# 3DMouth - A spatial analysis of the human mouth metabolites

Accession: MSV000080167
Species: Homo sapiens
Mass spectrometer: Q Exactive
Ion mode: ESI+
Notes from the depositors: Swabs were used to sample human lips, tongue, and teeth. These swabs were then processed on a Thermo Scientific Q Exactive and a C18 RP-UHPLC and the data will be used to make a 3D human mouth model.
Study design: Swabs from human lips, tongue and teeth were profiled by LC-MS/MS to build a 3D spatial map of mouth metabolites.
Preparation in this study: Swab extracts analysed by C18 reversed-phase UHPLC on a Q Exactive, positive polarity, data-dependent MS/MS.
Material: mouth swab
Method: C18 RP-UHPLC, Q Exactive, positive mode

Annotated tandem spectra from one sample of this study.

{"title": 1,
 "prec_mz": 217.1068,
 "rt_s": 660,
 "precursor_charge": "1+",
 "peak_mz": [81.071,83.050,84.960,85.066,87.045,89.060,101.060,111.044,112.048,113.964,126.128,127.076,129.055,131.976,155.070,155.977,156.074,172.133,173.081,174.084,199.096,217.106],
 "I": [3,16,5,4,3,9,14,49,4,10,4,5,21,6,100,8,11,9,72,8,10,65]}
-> Ion formula C10H17O5+; adduct and structure open.
Assigned peaks: 83.050 = C5H7O+; 89.060 = C4H9O2+; 101.060 = C5H9O2+; 111.044 = C6H7O2+; 127.076 = C7H11O2+ loss of C3H6O3; 129.055 = C6H9O3+ loss of C4H8O2; 199.096 = C10H15O4+ loss of H2O; 217.106 = C10H17O5+ precursor

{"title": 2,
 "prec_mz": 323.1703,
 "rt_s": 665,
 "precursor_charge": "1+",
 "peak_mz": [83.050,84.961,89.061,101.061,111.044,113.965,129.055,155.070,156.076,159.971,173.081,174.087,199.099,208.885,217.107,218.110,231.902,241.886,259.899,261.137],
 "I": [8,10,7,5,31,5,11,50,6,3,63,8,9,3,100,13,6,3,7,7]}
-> Ion formula C14H27O8+; adduct and structure open. Likely class: Fatty Acyls.
Assigned peaks: 83.050 = C5H7O+; 89.061 = C4H9O2+; 101.061 = C5H9O2+; 111.044 = C6H7O2+; 129.055 = C6H9O3+; 217.107 = C10H17O5+

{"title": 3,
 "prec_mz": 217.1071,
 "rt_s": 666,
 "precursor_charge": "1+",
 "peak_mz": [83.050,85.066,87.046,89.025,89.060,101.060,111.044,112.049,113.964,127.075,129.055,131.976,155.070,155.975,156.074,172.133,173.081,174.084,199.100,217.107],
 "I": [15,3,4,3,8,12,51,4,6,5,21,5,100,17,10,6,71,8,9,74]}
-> Ion formula C10H17O5+; adduct and structure open.
Assigned peaks: 83.050 = C5H7O+; 89.060 = C4H9O2+; 101.060 = C5H9O2+; 111.044 = C6H7O2+; 127.075 = C7H11O2+ loss of C3H6O3; 129.055 = C6H9O3+ loss of C4H8O2; 217.107 = C10H17O5+ precursor

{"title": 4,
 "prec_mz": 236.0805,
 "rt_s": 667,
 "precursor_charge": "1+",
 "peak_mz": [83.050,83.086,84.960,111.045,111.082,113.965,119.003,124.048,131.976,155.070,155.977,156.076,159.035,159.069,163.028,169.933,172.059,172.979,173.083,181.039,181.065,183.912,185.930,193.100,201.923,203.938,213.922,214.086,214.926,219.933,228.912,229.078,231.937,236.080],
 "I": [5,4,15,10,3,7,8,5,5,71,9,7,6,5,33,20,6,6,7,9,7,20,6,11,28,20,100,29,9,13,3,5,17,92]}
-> Not annotated.

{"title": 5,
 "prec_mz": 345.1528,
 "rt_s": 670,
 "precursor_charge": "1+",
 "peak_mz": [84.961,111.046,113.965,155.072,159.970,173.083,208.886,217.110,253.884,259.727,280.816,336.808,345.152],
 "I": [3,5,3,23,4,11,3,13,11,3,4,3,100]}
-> Ion formula C16H25O8+; adduct and structure open. This ion alone may not settle the call.
Assigned peaks: 111.046 = C6H7O2+; 217.110 = C10H17O5+; 345.152 = C16H25O8+ precursor
